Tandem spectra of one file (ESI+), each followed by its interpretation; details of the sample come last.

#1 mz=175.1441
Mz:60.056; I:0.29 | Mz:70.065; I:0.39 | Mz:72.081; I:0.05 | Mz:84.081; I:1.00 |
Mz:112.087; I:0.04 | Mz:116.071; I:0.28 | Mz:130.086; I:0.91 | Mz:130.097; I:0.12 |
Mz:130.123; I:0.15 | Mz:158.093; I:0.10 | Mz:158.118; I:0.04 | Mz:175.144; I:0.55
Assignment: The ion is C8H19N2O2+. Class: Carboxylic acids and derivatives. Retention 57 s.
Peaks: 70.065 = C4H8N+ | 72.081 = C4H10N+ | 84.081 = C5H10N+ loss of C3H9NO2 | 116.071 = C5H10NO2+ loss of C3H9N | 130.086 = C6H12NO2+ loss of C2H7N | 130.123 = C7H16NO+ loss of CH3NO | 175.144 = precursor

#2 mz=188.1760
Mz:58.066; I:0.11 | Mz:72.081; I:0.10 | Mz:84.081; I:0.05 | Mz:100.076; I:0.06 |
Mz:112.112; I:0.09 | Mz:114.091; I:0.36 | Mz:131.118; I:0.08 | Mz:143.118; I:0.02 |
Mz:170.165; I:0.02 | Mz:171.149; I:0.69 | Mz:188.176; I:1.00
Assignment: [M+H]+ of N8-Acetylspermidine (C9H21N3O); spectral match. CC(O)=NCCCCNCCCN Regioisomers cannot be ruled out by MS2. Compound class: Organic acids and derivatives > Carboximidic acids and derivatives. Retention 61 s.
Peaks: 58.066 = C3H8N+ | 72.081 = C4H10N+ | 84.081 = C5H10N+ | 100.076 = C5H10NO+ loss of C4H12N2 | 112.112 = C7H14N+ loss of C2H8N2O | 114.091 = C6H12NO+ loss of C3H10N2 | 131.118 = C6H15N2O+ loss of C3H7N | 143.118 = C7H15N2O+ loss of C2H7N | 170.165 = C9H20N3+ loss of H2O | 171.149 = C9H19N2O+ loss of NH3 | 188.176 = precursor

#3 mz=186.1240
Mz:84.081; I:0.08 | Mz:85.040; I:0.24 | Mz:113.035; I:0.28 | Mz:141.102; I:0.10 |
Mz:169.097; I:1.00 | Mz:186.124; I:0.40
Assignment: The ion is C8H16N3O2+. Class: Carboxylic acids and derivatives. Retention 63 s.
Structure candidates for C8H15N3O2 [M+H]+, most likely first: NCCCCC1NC(=O)CNC1=O 0.34 | other 0.66
Peaks: 84.081 = C5H10N+ | 85.040 = C3H5N2O+ | 113.035 = C4H5N2O2+ loss of C4H11N | 141.102 = C7H13N2O+ loss of CH3NO | 169.097 = C8H13N2O2+ loss of NH3 | 186.124 = precursor

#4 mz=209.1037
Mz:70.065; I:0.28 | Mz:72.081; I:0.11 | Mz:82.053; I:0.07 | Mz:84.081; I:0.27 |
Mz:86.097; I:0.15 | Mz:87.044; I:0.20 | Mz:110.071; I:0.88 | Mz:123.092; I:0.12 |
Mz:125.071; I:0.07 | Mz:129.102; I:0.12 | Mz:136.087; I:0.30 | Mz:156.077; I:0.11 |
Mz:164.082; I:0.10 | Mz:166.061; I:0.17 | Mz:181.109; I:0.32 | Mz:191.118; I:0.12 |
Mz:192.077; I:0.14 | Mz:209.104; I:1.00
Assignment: The ion is C9H13N4O2+. Class: Carboxylic acids and derivatives. Retention 65 s.
Peaks: 70.065 = C4H8N+ | 72.081 = C4H10N+ | 84.081 = C5H10N+ | 87.044 = C4H7O2+ | 110.071 = C5H8N3+ loss of C4H5NO2 | 123.092 = C7H11N2+ loss of C2H2N2O2 | 125.071 = C6H9N2O+ loss of C3H4N2O | 136.087 = C7H10N3+ loss of C2H3NO2 | 156.077 = C6H10N3O2+ loss of C3H3N | 164.082 = C8H10N3O+ loss of CH3NO | 166.061 = C7H8N3O2+ loss of C2H5N | 181.109 = C8H13N4O+ loss of CO | 192.077 = C9H10N3O2+ loss of NH3 | 209.104 = precursor

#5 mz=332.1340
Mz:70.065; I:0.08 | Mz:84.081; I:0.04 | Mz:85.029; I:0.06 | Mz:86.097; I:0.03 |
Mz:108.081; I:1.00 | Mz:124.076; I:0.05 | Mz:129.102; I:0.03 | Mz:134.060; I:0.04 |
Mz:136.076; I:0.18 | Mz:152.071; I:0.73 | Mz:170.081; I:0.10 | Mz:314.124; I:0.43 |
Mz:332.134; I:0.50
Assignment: The ion is C14H22NO8+. Class: Pyridines and derivatives. Retention 66 s.
Peaks: 70.065 = C4H8N+ | 84.081 = C5H10N+ | 85.029 = C4H5O2+ | 108.081 = C7H10N+ | 124.076 = C7H10NO+ | 134.060 = C8H8NO+ | 136.076 = C8H10NO+ | 152.071 = C8H10NO2+ | 170.081 = C8H12NO3+ | 314.124 = C14H20NO7+ loss of H2O | 332.134 = precursor

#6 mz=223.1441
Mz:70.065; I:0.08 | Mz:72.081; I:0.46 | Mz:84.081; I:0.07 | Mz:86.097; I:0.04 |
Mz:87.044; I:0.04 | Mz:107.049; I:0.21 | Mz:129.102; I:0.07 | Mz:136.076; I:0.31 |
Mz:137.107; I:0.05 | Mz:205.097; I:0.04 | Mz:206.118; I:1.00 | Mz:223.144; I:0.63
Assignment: The ion is C12H19N2O2+. Class: Benzene and substituted derivatives. Retention 68 s.
Peaks: 70.065 = C4H8N+ | 72.081 = C4H10N+ | 84.081 = C5H10N+ | 86.097 = C5H12N+ | 107.049 = C7H7O+ | 129.102 = C6H13N2O+ loss of C6H6O | 136.076 = C8H10NO+ loss of C4H9NO | 137.107 = C8H13N2+ loss of C4H6O2 | 206.118 = C12H16NO2+ loss of NH3 | 223.144 = precursor

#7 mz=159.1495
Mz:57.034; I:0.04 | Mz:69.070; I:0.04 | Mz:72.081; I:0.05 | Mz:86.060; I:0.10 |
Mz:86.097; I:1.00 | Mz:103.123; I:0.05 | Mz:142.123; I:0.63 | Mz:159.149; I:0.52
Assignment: [M+H]+ of C3:0 Cadaverine (C8H18N2O); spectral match. CCC(=O)NCCCCCN. Retention 69 s.
Peaks: 57.034 = C3H5O+ | 69.070 = C5H9+ loss of C3H10N2O | 86.060 = C4H8NO+ loss of C4H11N | 86.097 = C5H12N+ loss of C3H7NO | 103.123 = C5H15N2+ loss of C3H4O | 142.123 = C8H16NO+ loss of NH3 | 159.149 = precursor

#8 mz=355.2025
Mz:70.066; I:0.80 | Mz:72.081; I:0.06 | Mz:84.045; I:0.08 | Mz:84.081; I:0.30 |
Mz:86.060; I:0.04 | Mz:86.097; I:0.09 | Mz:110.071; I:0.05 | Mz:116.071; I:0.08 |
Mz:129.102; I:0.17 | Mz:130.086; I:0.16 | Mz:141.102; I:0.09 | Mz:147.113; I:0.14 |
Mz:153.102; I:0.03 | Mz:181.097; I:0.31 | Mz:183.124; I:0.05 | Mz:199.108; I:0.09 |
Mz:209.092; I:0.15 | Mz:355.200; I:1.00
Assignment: Precursor ion composition C21H27N2O3+; no structure assigned. Retention 69 s.
Peaks: 70.066 = C4H8N+ | 72.081 = C4H10N+ | 84.045 = C4H6NO+ | 84.081 = C5H10N+ | 86.060 = C4H8NO+ | 86.097 = C5H12N+ | 116.071 = C5H10NO2+ | 129.102 = C6H13N2O+ | 130.086 = C6H12NO2+ | 141.102 = C7H13N2O+ | 147.113 = C6H15N2O2+ | 153.102 = C8H13N2O+ | 181.097 = C9H13N2O2+ | 199.108 = C9H15N2O3+ | 209.092 = C10H13N2O3+ | 355.200 = precursor

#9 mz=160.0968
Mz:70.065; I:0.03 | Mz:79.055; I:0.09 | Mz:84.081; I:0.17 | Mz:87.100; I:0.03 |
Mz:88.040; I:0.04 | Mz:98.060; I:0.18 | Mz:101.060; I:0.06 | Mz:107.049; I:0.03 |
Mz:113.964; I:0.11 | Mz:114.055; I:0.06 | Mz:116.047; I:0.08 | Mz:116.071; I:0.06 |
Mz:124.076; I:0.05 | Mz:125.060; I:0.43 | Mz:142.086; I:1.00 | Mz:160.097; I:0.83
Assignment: The ion is C7H14NO3+. Retention 74 s.
Peaks: 79.055 = C6H7+ loss of CH7NO3 | 84.081 = C5H10N+ loss of C2H4O3 | 88.040 = C3H6NO2+ loss of C4H8O | 98.060 = C5H8NO+ loss of C2H6O2 | 101.060 = C5H9O2+ loss of C2H5NO | 114.055 = C5H8NO2+ loss of C2H6O | 116.071 = C5H10NO2+ loss of C2H4O | 124.076 = C7H10NO+ loss of 2 H2O | 125.060 = C7H9O2+ loss of H2O + NH3 | 142.086 = C7H12NO2+ loss of H2O | 160.097 = precursor

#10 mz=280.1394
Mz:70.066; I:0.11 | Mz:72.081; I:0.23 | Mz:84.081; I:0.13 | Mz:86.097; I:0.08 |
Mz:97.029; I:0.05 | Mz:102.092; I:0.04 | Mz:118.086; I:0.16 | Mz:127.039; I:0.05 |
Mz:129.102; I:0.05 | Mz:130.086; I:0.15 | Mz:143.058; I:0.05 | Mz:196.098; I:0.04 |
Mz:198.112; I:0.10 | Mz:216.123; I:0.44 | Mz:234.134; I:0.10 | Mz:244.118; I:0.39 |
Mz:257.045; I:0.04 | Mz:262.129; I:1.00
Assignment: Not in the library, but it fragments like a known compound (CC(C)(C)C(N)C(=O)OCC(=O)C(O)C(O)C(O)CO) offset by -14.0157 = -CH2. So [M+H]+ of C11H21NO7. The link is tentative. Retention 74 s.
Peaks: 70.066 = C4H8N+ | 72.081 = C4H10N+ | 84.081 = C5H10N+ | 86.097 = C5H12N+ | 97.029 = C5H5O2+ | 102.092 = C5H12NO+ | 118.086 = C5H12NO2+ | 130.086 = C6H12NO2+ | 196.098 = C10H14NO3+ loss of CH8O4 | 198.112 = C10H16NO3+ loss of CH6O4 | 216.123 = C10H18NO4+ loss of CH2O2 + H2O | 234.134 = C10H20NO5+ loss of CH2O2 | 244.118 = C11H18NO5+ loss of 2 H2O | 262.129 = C11H20NO6+ loss of H2O

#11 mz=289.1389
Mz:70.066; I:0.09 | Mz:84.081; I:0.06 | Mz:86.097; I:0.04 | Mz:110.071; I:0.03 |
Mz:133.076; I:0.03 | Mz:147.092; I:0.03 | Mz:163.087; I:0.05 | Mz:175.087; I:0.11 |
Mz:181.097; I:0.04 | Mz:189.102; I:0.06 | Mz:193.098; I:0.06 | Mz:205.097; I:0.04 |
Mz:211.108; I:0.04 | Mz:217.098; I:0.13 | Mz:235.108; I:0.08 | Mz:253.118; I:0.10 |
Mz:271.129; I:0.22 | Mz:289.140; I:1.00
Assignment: C12H21N2O6+; most likely C12H20N2O6 as [M+H]+. No structure assigned. Class: Diazines. Retention 83 s.
Structure candidates for C12H20N2O6 [M+H]+, most likely first: 4-[6-(2,3,4-trihydroxybutyl)pyrazin-2-yl]butane-1,2,3-triol, OCC(O)C(O)Cc1cncc(CC(O)C(O)CO)n1 0.09 | 4-[5-(2,3,4-trihydroxybutyl)pyrazin-2-yl]butane-1,2,3-triol, OCC(O)C(O)Cc1cnc(CC(O)C(O)CO)cn1 (in silico) 0.08 | 1-[5-(3,4-dihydroxybutyl)pyrazin-2-yl]butane-1,2,3,4-tetrol, OCC(O)CCc1cnc(C(O)C(O)C(O)CO)cn1 0.04 | other 0.79
Peaks: 70.066 = C4H8N+ | 84.081 = C5H10N+ | 86.097 = C5H12N+ | 133.076 = C8H9N2+ | 147.092 = C9H11N2+ | 163.087 = C9H11N2O+ | 175.087 = C10H11N2O+ | 181.097 = C9H13N2O2+ | 189.102 = C11H13N2O+ | 193.098 = C10H13N2O2+ loss of C2H8O4 | 205.097 = C11H13N2O2+ loss of CH8O4 | 211.108 = C10H15N2O3+ loss of C2H6O3 | 217.098 = C12H13N2O2+ loss of H8O4 | 235.108 = C12H15N2O3+ loss of 3 H2O | 253.118 = C12H17N2O4+ loss of 2 H2O | 271.129 = C12H19N2O5+ loss of H2O | 289.140 = precursor

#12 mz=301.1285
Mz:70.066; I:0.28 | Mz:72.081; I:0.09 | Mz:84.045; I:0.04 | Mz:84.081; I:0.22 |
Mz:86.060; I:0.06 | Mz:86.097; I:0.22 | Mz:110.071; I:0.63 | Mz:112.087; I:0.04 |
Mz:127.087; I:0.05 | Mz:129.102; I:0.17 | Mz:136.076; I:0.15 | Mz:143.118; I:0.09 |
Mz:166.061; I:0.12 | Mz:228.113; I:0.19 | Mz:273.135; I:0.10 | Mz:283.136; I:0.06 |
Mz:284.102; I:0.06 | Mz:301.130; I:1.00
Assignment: The ion is C15H17N4O3+. Class: Carboxylic acids and derivatives. Retention 85 s.
Peaks: 70.066 = C4H8N+ | 72.081 = C4H10N+ | 84.045 = C4H6NO+ | 84.081 = C5H10N+ | 86.060 = C4H8NO+ | 86.097 = C5H12N+ | 110.071 = C5H8N3+ | 112.087 = C5H10N3+ | 127.087 = C6H11N2O+ | 136.076 = C8H10NO+ | 166.061 = C7H8N3O2+ | 228.113 = C13H14N3O+ loss of C2H3NO2 | 273.135 = C14H17N4O2+ loss of CO | 284.102 = C15H14N3O3+ loss of NH3 | 301.130 = precursor

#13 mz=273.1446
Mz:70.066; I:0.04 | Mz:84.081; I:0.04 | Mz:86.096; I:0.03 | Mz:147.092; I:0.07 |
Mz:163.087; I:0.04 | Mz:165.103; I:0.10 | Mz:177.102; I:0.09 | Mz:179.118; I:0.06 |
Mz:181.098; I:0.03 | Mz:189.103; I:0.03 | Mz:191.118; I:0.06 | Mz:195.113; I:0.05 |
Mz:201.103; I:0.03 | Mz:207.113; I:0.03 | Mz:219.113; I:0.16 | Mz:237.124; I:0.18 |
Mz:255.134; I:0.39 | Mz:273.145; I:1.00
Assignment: C12H21N2O5+; most likely C12H20N2O5 as [M+H]+. No structure assigned. Class: Diazines. Retention 89 s.
Structure candidates for C12H20N2O5 [M+H]+, most likely first: 4-[5-(3,4-dihydroxybutyl)pyrazin-2-yl]butane-1,2,3-triol, OCC(O)CCc1cnc(CC(O)C(O)CO)cn1 0.22 | 1-[6-(4-hydroxybutyl)pyrazin-2-yl]butane-1,2,3,4-tetrol, OCCCCc1cncc(C(O)C(O)C(O)CO)n1 0.06 | 4-[6-(2,3-dihydroxybutyl)pyrazin-2-yl]butane-1,2,3-triol, CC(O)C(O)Cc1cncc(CC(O)C(O)CO)n1 0.04 | 4-[5-(2,3-dihydroxybutyl)pyrazin-2-yl]butane-1,2,3-triol, CC(O)C(O)Cc1cnc(CC(O)C(O)CO)cn1 0.03 | other 0.65
Peaks: 70.066 = C4H8N+ | 84.081 = C5H10N+ | 86.096 = C5H12N+ | 147.092 = C9H11N2+ | 163.087 = C9H11N2O+ | 165.103 = C9H13N2O+ | 177.102 = C10H13N2O+ loss of C2H8O4 | 179.118 = C10H15N2O+ loss of C2H6O4 | 181.098 = C9H13N2O2+ loss of C3H8O3 | 189.103 = C11H13N2O+ loss of CH8O4 | 191.118 = C11H15N2O+ loss of CH6O4 | 195.113 = C10H15N2O2+ loss of C2H6O3 | 201.103 = C12H13N2O+ loss of H8O4 | 207.113 = C11H15N2O2+ loss of CH6O3 | 219.113 = C12H15N2O2+ loss of 3 H2O | 237.124 = C12H17N2O3+ loss of 2 H2O | 255.134 = C12H19N2O4+ loss of H2O | 273.145 = precursor

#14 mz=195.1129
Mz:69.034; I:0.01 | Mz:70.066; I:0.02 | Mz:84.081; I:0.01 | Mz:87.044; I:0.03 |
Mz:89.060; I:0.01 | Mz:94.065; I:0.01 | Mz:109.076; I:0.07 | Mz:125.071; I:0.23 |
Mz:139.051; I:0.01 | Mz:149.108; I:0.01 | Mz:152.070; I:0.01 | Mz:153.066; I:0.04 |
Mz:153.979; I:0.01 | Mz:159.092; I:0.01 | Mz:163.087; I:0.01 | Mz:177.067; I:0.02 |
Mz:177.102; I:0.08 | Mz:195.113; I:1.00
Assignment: Best ion formula, uncertain: C10H15N2O2+. Retention 93 s.
Peaks: 70.066 = C4H8N+ | 84.081 = C5H10N+ | 87.044 = C4H7O2+ | 109.076 = C6H9N2+ loss of C4H6O2 | 125.071 = C6H9N2O+ loss of C4H6O | 149.108 = C9H13N2+ loss of CH2O2 | 153.066 = C7H9N2O2+ loss of C3H6 | 159.092 = C10H11N2+ loss of 2 H2O | 163.087 = C9H11N2O+ loss of CH4O | 177.102 = C10H13N2O+ loss of H2O | 195.113 = precursor

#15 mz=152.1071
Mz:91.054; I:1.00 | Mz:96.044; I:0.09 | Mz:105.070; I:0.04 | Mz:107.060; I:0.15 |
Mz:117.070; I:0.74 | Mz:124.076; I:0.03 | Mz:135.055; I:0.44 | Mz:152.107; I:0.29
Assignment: The ion is C9H14NO+. Class: Benzene and substituted derivatives. Retention 94 s.
Peaks: 91.054 = C7H7+ loss of C2H7NO | 96.044 = C5H6NO+ loss of C4H8 | 105.070 = C8H9+ loss of CH5NO | 117.070 = C9H9+ loss of H2O + NH3 | 152.107 = precursor

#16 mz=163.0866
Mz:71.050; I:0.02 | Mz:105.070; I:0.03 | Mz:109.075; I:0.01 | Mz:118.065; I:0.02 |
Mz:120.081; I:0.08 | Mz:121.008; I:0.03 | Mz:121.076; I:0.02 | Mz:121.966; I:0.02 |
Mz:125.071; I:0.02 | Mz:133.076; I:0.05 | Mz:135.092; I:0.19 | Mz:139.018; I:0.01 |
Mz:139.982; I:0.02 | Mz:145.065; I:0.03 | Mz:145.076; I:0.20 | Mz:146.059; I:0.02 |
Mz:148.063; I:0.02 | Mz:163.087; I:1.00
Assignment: The ion is C9H11N2O+. Possibly formed in the source. Retention 96 s.
Peaks: 71.050 = C4H7O+ loss of C5H4N2 | 105.070 = C8H9+ loss of CH2N2O | 109.075 = C6H9N2+ loss of C3H2O | 118.065 = C8H8N+ loss of CH3NO | 120.081 = C8H10N+ loss of HNCO | 121.076 = C7H9N2+ loss of C2H2O | 125.071 = C6H9N2O+ loss of C3H2 | 133.076 = C8H9N2+ loss of CH2O | 135.092 = C8H11N2+ loss of CO | 145.076 = C9H9N2+ loss of H2O | 146.059 = C9H8NO+ loss of NH3 | 148.063 = C8H8N2O+• | 163.087 = precursor

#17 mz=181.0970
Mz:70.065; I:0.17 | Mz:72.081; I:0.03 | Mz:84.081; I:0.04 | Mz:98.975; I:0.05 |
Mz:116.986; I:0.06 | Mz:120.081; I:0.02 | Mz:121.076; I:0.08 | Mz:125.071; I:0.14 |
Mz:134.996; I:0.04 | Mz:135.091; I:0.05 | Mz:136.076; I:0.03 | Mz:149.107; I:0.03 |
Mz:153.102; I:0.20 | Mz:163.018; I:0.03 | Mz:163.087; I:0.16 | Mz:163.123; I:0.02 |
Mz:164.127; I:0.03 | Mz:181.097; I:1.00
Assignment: The ion is C9H13N2O2+. Retention 97 s.
Peaks: 70.065 = C4H8N+ | 72.081 = C4H10N+ | 84.081 = C5H10N+ loss of C4H3NO2 | 120.081 = C8H10N+ loss of CH3NO2 | 121.076 = C7H9N2+ loss of C2H4O2 | 125.071 = C6H9N2O+ loss of C3H4O | 135.091 = C8H11N2+ loss of CH2O2 | 136.076 = C8H10NO+ loss of CH3NO | 153.102 = C8H13N2O+ loss of CO | 163.087 = C9H11N2O+ loss of H2O | 181.097 = precursor

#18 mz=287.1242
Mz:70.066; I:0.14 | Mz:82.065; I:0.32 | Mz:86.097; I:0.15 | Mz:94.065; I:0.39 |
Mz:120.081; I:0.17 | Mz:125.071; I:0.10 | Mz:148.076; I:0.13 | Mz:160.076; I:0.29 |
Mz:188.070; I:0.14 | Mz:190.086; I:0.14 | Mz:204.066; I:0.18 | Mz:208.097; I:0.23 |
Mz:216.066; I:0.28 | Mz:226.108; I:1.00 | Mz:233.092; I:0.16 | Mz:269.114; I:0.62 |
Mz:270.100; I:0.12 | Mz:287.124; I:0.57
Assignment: C12H19N2O6+; most likely C12H18N2O6 as [M+H]+. No structure assigned. Retention 97 s.
Peaks: 70.066 = C4H8N+ | 82.065 = C5H8N+ | 86.097 = C5H12N+ | 94.065 = C6H8N+ | 120.081 = C8H10N+ | 125.071 = C6H9N2O+ | 148.076 = C9H10NO+ | 160.076 = C10H10NO+ | 188.070 = C11H10NO2+ loss of CH9NO4 | 190.086 = C11H12NO2+ loss of CH7NO4 | 204.066 = C11H10NO3+ loss of CH9NO3 | 208.097 = C11H14NO3+ loss of CH5NO3 | 216.066 = C12H10NO3+ loss of H9NO3 | 226.108 = C11H16NO4+ loss of CH3NO2 | 233.092 = C12H13N2O3+ loss of 3 H2O | 269.114 = C12H17N2O5+ loss of H2O | 287.124 = precursor

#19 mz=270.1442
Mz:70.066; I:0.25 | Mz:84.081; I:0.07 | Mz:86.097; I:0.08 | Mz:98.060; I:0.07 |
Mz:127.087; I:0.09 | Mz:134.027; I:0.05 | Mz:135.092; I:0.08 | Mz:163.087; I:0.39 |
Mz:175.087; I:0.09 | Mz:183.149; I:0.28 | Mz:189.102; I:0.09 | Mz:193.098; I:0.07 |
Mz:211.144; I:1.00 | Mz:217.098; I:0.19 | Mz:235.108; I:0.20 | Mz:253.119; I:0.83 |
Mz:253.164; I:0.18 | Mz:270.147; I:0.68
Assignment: Best ion formula, uncertain: C12H20N3O4+. Retention 97 s.
Peaks: 70.066 = C4H8N+ | 84.081 = C5H10N+ | 86.097 = C5H12N+ | 98.060 = C5H8NO+ | 127.087 = C6H11N2O+ | 135.092 = C8H11N2+ | 163.087 = C9H11N2O+ | 175.087 = C10H11N2O+ loss of C2H9NO3 | 183.149 = C10H19N2O+ loss of C2HNO3 | 189.102 = C11H13N2O+ loss of CH7NO3 | 193.098 = C10H13N2O2+ loss of C2H7NO2 | 211.144 = C11H19N2O2+ loss of CHNO2 | 217.098 = C12H13N2O2+ loss of 2 H2O + NH3 | 235.108 = C12H15N2O3+ loss of H2O + NH3 | 253.119 = C12H17N2O4+ loss of NH3 | 270.147 = precursor

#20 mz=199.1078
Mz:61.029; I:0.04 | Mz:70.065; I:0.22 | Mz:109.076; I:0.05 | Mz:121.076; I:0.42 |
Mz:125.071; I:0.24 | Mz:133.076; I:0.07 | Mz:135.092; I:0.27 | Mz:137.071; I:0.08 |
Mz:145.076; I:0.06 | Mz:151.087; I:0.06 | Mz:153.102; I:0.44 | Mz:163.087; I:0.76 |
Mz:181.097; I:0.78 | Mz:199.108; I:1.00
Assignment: The ion is C9H15N2O3+. Class: Diazines. Retention 98 s.
Peaks: 61.029 = C2H5O2+ | 70.065 = C4H8N+ | 109.076 = C6H9N2+ loss of C3H6O3 | 121.076 = C7H9N2+ loss of C2H6O3 | 125.071 = C6H9N2O+ loss of C3H6O2 | 133.076 = C8H9N2+ loss of CH6O3 | 135.092 = C8H11N2+ loss of CH2O2 + H2O | 137.071 = C7H9N2O+ loss of C2H6O2 | 145.076 = C9H9N2+ loss of 3 H2O | 151.087 = C8H11N2O+ loss of CH4O2 | 153.102 = C8H13N2O+ loss of CH2O2 | 163.087 = C9H11N2O+ loss of 2 H2O | 181.097 = C9H13N2O2+ loss of H2O | 199.108 = precursor

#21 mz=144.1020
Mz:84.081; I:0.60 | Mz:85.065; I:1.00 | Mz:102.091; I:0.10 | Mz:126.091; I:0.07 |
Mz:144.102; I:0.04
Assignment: The ion is C7H14NO2+. Retention 105 s.
Peaks: 84.081 = C5H10N+ loss of C2H4O2 | 85.065 = C5H9O+ loss of C2H5NO | 102.091 = C5H12NO+ loss of C2H2O | 126.091 = C7H12NO+ loss of H2O | 144.102 = precursor

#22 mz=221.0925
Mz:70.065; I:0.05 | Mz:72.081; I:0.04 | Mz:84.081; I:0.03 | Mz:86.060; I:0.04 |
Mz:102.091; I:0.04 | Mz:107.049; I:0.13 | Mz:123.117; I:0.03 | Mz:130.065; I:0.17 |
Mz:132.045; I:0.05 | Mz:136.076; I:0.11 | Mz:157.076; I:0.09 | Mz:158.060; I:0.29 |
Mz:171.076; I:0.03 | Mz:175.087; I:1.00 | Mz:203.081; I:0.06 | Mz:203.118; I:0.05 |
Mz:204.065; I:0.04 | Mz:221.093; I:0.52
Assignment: C11H13N2O3+; most likely C11H12N2O3 as [M+H]+. No structure assigned. Retention 106 s.
Structure candidates for C11H12N2O3 [M+H]+, most likely first: Oxindolylalanine, NC(CC1C(=O)Nc2ccccc21)C(=O)O 0.56 | O=C(O)C1CC2c3ccccc3NOC2N1 0.04 | 2-(3-amino-2-oxo-3,4-dihydro-1H-quinolin-4-yl)acetic acid, NC1C(=O)Nc2ccccc2C1CC(=O)O 0.04 | O=C(O)C1CC2(O)c3ccccc3NC2N1 0.03 | other 0.33
Peaks: 70.065 = C4H8N+ | 86.060 = C4H8NO+ | 107.049 = C7H7O+ | 130.065 = C9H8N+ loss of C2H5NO3 | 132.045 = C8H6NO+ loss of C3H7NO2 | 136.076 = C8H10NO+ loss of C3H3NO2 | 157.076 = C10H9N2+ loss of CH2O2 + H2O | 158.060 = C10H8NO+ loss of CH5NO2 | 175.087 = C10H11N2O+ loss of CH2O2 | 203.081 = C11H11N2O2+ loss of H2O | 204.065 = C11H10NO3+ loss of NH3 | 221.093 = precursor

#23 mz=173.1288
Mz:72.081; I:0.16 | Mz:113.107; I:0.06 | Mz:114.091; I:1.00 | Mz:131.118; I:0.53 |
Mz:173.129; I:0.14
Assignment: [M+H]+, C8H16N2O2, CC(=O)NCCCCNC(C)=O, N-(4-acetamidobutyl)acetamide [level 2]. Belongs to Organic acids and derivatives > Carboxylic acids and derivatives. Retention 109 s.
Peaks: 72.081 = C4H10N+ | 113.107 = C6H13N2+ loss of C2H4O2 | 114.091 = C6H12NO+ loss of C2H5NO | 131.118 = C6H15N2O+ loss of C2H2O | 173.129 = precursor

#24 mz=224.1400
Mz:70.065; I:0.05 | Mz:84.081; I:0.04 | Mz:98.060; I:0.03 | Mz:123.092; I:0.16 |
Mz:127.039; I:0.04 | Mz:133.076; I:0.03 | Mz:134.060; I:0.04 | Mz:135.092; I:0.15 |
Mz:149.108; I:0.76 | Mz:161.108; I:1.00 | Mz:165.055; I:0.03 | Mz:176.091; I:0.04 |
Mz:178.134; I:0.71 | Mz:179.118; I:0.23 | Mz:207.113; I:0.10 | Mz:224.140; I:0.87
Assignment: C11H18N3O2+; most likely C11H17N3O2 as [M+H]+. No structure assigned. Class: Carboxylic acids and derivatives. Retention 110 s.
Peaks: 70.065 = C4H8N+ | 123.092 = C7H11N2+ | 135.092 = C8H11N2+ loss of C3H7NO2 | 149.108 = C9H13N2+ loss of C2H5NO2 | 161.108 = C10H13N2+ loss of CH5NO2 | 178.134 = C10H16N3+ loss of CH2O2 | 179.118 = C10H15N2O+ loss of CH3NO | 207.113 = C11H15N2O2+ loss of NH3 | 224.140 = precursor

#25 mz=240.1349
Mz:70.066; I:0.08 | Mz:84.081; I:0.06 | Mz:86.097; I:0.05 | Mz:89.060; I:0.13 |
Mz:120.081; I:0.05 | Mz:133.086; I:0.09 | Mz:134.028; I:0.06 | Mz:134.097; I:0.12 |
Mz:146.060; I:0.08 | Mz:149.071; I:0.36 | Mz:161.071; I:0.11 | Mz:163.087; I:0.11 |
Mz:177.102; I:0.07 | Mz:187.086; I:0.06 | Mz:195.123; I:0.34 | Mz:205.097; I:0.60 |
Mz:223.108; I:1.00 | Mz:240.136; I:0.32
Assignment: Best ion formula, uncertain: C11H18N3O3+. Retention 111 s.
Peaks: 70.066 = C4H8N+ | 84.081 = C5H10N+ | 86.097 = C5H12N+ | 120.081 = C8H10N+ | 134.097 = C9H12N+ | 146.060 = C9H8NO+ loss of C2H10N2O2 | 149.071 = C8H9N2O+ loss of C3H9NO2 | 161.071 = C9H9N2O+ loss of C2H9NO2 | 163.087 = C9H11N2O+ loss of C2H7NO2 | 177.102 = C10H13N2O+ loss of CH5NO2 | 187.086 = C11H11N2O+ loss of 2 H2O + NH3 | 205.097 = C11H13N2O2+ loss of H2O + NH3 | 223.108 = C11H15N2O3+ loss of NH3 | 240.136 = precursor

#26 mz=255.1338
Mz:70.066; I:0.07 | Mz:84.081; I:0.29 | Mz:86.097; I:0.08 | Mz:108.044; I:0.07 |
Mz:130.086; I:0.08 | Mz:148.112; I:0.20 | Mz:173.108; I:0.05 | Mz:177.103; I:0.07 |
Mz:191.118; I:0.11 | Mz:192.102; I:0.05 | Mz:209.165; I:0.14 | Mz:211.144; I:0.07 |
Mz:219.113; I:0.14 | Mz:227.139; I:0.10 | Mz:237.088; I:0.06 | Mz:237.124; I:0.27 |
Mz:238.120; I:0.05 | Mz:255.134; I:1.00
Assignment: Best ion formula, uncertain: C12H19N2O4+. Retention 111 s.
Peaks: 70.066 = C4H8N+ | 84.081 = C5H10N+ | 86.097 = C5H12N+ | 108.044 = C6H6NO+ | 130.086 = C6H12NO2+ | 148.112 = C10H14N+ | 173.108 = C11H13N2+ loss of CH6O4 | 177.103 = C10H13N2O+ loss of C2H6O3 | 191.118 = C11H15N2O+ loss of CH2O2 + H2O | 192.102 = C11H14NO2+ loss of CH5NO2 | 211.144 = C11H19N2O2+ loss of CO2 | 219.113 = C12H15N2O2+ loss of 2 H2O | 227.139 = C11H19N2O3+ loss of CO | 237.124 = C12H17N2O3+ loss of H2O | 255.134 = precursor

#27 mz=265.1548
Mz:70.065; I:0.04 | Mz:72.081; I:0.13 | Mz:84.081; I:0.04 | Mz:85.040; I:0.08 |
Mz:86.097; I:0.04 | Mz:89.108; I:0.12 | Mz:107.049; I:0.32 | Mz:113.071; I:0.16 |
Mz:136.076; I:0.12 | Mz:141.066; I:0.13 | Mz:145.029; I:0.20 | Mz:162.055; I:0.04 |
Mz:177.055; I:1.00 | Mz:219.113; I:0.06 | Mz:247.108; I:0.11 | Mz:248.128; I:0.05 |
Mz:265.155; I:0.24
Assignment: The ion is C14H21N2O3+. Class: Cinnamic acids and derivatives. Retention 114 s.
Peaks: 70.065 = C4H8N+ | 72.081 = C4H10N+ | 85.040 = C3H5N2O+ | 86.097 = C5H12N+ | 89.108 = C4H13N2+ | 107.049 = C7H7O+ | 113.071 = C5H9N2O+ | 136.076 = C8H10NO+ | 141.066 = C6H9N2O2+ | 145.029 = C9H5O2+ | 177.055 = C10H9O3+ loss of C4H12N2 | 219.113 = C12H15N2O2+ loss of C2H6O | 248.128 = C14H18NO3+ loss of NH3 | 265.155 = precursor

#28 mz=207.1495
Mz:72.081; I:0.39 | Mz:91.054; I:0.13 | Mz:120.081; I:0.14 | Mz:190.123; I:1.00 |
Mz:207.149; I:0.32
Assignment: C12H19N2O+; most likely C12H18N2O as [M+H]+. No structure assigned. Class: Benzene and substituted derivatives. Retention 117 s.
Structure candidates for C12H18N2O [M+H]+, most likely first: N-(4-aminobutyl)-2-phenylacetamide, NCCCCNC(=O)Cc1ccccc1 (in silico) 0.22 | other 0.78
Peaks: 72.081 = C4H10N+ | 91.054 = C7H7+ | 120.081 = C8H10N+ loss of C4H9NO | 190.123 = C12H16NO+ loss of NH3 | 207.149 = precursor

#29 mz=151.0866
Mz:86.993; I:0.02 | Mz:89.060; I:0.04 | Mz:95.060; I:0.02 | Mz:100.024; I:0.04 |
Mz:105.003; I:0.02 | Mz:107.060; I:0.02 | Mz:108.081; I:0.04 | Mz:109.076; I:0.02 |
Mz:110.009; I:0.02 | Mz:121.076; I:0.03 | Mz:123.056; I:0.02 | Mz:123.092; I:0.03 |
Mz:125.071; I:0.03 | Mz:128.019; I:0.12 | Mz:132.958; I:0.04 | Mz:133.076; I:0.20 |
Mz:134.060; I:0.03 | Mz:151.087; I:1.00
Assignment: The ion is C8H11N2O+. Possibly formed in the source. Retention 119 s.
Peaks: 95.060 = C5H7N2+ loss of C3H4O | 107.060 = C6H7N2+ loss of C2H4O | 108.081 = C7H10N+ loss of HNCO | 109.076 = C6H9N2+ loss of C2H2O | 121.076 = C7H9N2+ loss of CH2O | 123.056 = C6H7N2O+ loss of C2H4 | 123.092 = C7H11N2+ loss of CO | 125.071 = C6H9N2O+ loss of C2H2 | 133.076 = C8H9N2+ loss of H2O | 134.060 = C8H8NO+ loss of NH3 | 151.087 = precursor

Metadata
Species: Bacteroides thetaiotaomicron
Instrument: Q Exactive
Preparation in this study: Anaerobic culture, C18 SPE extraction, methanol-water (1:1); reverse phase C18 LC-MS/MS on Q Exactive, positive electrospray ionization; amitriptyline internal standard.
Extract: C18 SPE, methanol-water (1:1)
Medium: PSB
Method: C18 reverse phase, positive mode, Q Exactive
Treatment: Fries extract
Strain: VPI-5482
Time: 72 h
Data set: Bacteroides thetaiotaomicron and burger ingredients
